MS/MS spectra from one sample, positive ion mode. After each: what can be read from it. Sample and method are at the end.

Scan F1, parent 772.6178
86.098;2,
124.998;3,
184.035;3,
184.074;100 C5H15NO4P+,
185.076;6,
629.547;2,
710.524;2,
768.594;4,
769.592;4,
770.605;5,
772.625;25 precursor
Result: ether phosphatidylcholine; PC O-36:2; C44H86NO7P; [M+H]+. It comes off at 7.0 min.

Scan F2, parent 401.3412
123.115;13,
127.112;27 C8H15O+,
133.971;10,
149.130;19,
161.131;12,
175.147;14 C13H19+,
187.147;17 C14H19+,
189.162;17 C14H21+,
203.179;11 C15H23+,
213.169;10,
215.177;26,
221.206;10,
287.233;10,
339.217;10,
355.325;10,
365.322;22 C27H41+ loss of 2 H2O,
383.277;10,
383.333;100 C27H43O+ loss of H2O,
384.334;57,
385.335;10,
399.308;13,
401.344;25 precursor
Result: Ion formula C27H45O2+; adduct and structure open. Likely class: Steroids and steroid derivatives. It comes off at 5.3 min.
Structure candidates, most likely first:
42% alfacalcidol, C=C1C(=CC=C2CCCC3(C)C2CCC3C(C)CCCC(C)C)CC(O)CC1O as [M+H]+
8% cholesta-5,7-dien-3beta,25-diol, CC(CCCC(C)(C)O)C1CCC2C3=CC=C4CC(O)CCC4(C)C3CCC21C as [M+H]+
6% 7-Dehydrocholesterol 5,6-oxide, CC(C)CCCC(C)C1CCC2C3=CC4OC45CC(O)CCC5(C)C3CCC21C as [M+H]+
5% 24S,25-dihydroxycholesterol, CC(CCC(O)C(C)(C)O)C1CCC2C3CC=C4CC(O)CCC4(C)C3CCC12C as [M+H-H2O]+
4% 25-epoxycholesterol, CC(CCC1OC1(C)C)C1CCC2C3CC=C4CC(O)CCC4(C)C3CCC12C as [M+H]+
35% not listed

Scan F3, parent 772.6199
86.096;4,
125.001;4 C2H6O4P+,
184.032;2,
184.074;100 C5H15NO4P+,
185.074;4,
769.574;4,
769.602;3,
770.602;8,
772.620;26 precursor
Result: Level 3: PC O-36:2 | C44H86NO7P | [M+H]+. Only the total of carbons and double bonds is known. It comes off at 6.4 min.

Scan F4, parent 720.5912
86.095;15,
142.050;11 C6H8NO3+,
184.073;100 C5H15NO4P+,
237.020;12,
315.047;13,
343.162;9,
411.500;9,
459.505;9,
514.941;13,
533.924;9,
546.212;9,
560.160;14,
606.025;12,
606.986;10,
613.617;9 C39H81O4+,
613.785;10,
622.034;15,
644.021;12,
674.804;11,
682.085;10,
711.490;10,
720.594;43 precursor
Result: ether phosphatidylcholine; PC O-32:0; C40H82NO7P; [M+H]+. Sum composition; the individual chains are not resolved. It comes off at 5.1 min.

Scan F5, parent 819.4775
146.985;7 C4H4O4P+,
184.076;20,
217.020;4,
221.049;3,
275.977;3,
321.147;15,
322.154;4,
358.138;3,
399.252;4,
406.678;3,
420.839;3,
421.188;10,
421.234;100,
422.235;23,
475.278;3,
476.275;3,
501.208;3,
518.321;3,
643.721;3,
750.046;3,
793.481;3,
817.739;3
Result: Ion formula C36H78NaO14P2+; adduct and structure open. Likely class: Organic phosphoric acids and derivatives. It comes off at 5.9 min.

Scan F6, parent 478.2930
95.067;10,
121.103;17,
135.118;21 C10H15+,
138.053;10,
165.098;17,
181.006;9 C8H6O3P+,
186.078;9,
196.933;11,
243.845;12,
245.090;21,
251.175;9,
263.230;20,
337.272;100 C21H37O3+,
338.276;21,
339.296;78,
340.288;17 C20H38NO3+,
367.992;13,
421.300;13,
425.514;10,
458.507;10,
460.288;38,
478.291;64 precursor
Result: Fragments are those of a lysophosphatidylethanolamine. Mass fits LPE 18:2, C23H44NO7P, as [M+H]+. It comes off at 5.6 min.

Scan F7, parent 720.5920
85.102;4 C6H13+,
86.098;4,
125.006;6,
138.978;4 C2H4O5P+,
172.082;4,
183.083;5,
184.073;100 C5H15NO4P+,
211.086;5,
291.097;5 C12H20O6P+,
340.074;5,
378.274;7 C19H41NO4P+,
418.144;4,
463.177;5,
482.128;5,
488.791;7,
616.036;4,
621.323;5,
622.058;6,
687.783;4,
718.401;5,
718.567;11,
720.586;51 precursor
Result: ether phosphatidylcholine; PC O-32:0; C40H82NO7P; [M+H]+. It comes off at 5.5 min.

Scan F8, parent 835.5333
166.088;3,
329.243;3,
353.252;4 C17H37O7+,
408.278;3,
424.309;3,
427.233;4,
428.237;3,
429.262;100,
430.266;28,
431.273;10,
447.272;6,
448.270;3,
464.238;3,
470.282;3,
622.020;3,
629.389;12,
629.889;3,
631.892;3,
755.374;3,
756.275;3,
817.133;3,
835.529;14 precursor
Result: Ion formula C48H76NaO10+; adduct and structure open. It comes off at 4.3 min.

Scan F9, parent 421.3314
109.106;8,
129.093;8,
133.103;9,
159.116;9 C12H15+,
161.131;6,
177.168;5,
199.147;7 C15H19+,
211.147;5 C16H19+,
213.165;8 C16H21+,
215.183;12,
227.176;9,
239.183;7,
253.196;7,
255.208;7,
323.275;9 C24H35+ loss of C2H10O4,
349.287;13 C26H37+ loss of H8O4,
367.299;16 C26H39O+ loss of 3 H2O,
370.315;5,
385.309;100 C26H41O2+ loss of 2 H2O,
386.310;12,
389.295;6,
403.322;32 C26H43O3+ loss of H2O
Result: Ion formula C26H45O4+; adduct and structure open. Likely class: Steroids and steroid derivatives. It comes off at 4.5 min.

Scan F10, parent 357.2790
95.085;2 C7H11+,
121.101;3 C9H13+,
133.102;3 C10H13+,
135.118;4 C10H15+,
147.116;9 C11H15+,
149.133;3 C11H17+,
159.118;2 C12H15+,
161.130;5,
163.147;3 C12H19+,
177.159;3,
181.125;4,
189.166;5,
193.123;4 C12H17O2+,
195.142;5,
201.160;4,
207.146;3,
215.179;10 C16H23+,
243.210;3 C18H27+,
247.168;7 C16H23O2+,
257.228;3 C19H29+,
261.183;2 C17H25O2+ loss of C7H12,
357.279;100 precursor
Result: Ion formula C24H37O2+; adduct and structure open. Possibly formed in the source. It comes off at 4.3 min.

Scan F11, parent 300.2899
81.068;10,
83.084;8,
96.085;5,
111.118;5 C8H15+,
121.099;6,
149.108;4,
179.105;4,
179.158;4,
188.911;5,
194.203;5,
206.935;4,
212.232;5,
212.994;4,
247.115;5,
252.275;12,
253.270;4,
264.250;5,
264.272;10,
282.278;100 C18H36NO+ loss of H2O,
283.236;6,
283.278;12,
284.286;5
Result: Ion formula C18H38NO2+; adduct and structure open. It comes off at 5.4 min.

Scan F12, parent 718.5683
184.074;100 C5H15NO4P+,
185.076;5
Result: C40H81NO7P+; most likely C40H80NO7P as [M+H]+. No structure assigned. Likely class: Glycerophospholipids. It comes off at 6.9 min.

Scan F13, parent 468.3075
104.109;26,
109.107;2,
125.001;3,
125.096;2 C8H13O+,
145.098;2,
184.040;3,
184.073;46 C5H15NO4P+,
184.113;3 C13H14N+,
195.001;2,
240.164;2,
255.173;2,
277.121;2,
300.051;3,
362.052;3,
386.286;3,
437.189;2,
438.208;3,
450.314;2,
454.294;2 C21H45NO7P+ loss of CH2,
457.714;3,
465.340;3,
468.308;100 precursor
Result: Ion formula C22H47NO7P+; adduct and structure open. Likely class: Glycerophospholipids. It comes off at 5.4 min.

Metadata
Species: Homo sapiens
Acquired on: impact
Extract: ethanol-water (9:1)
Method: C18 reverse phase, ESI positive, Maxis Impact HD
Clinical group: healthy
Time: day 24
Material: feces
Study: Malawi Legume Study
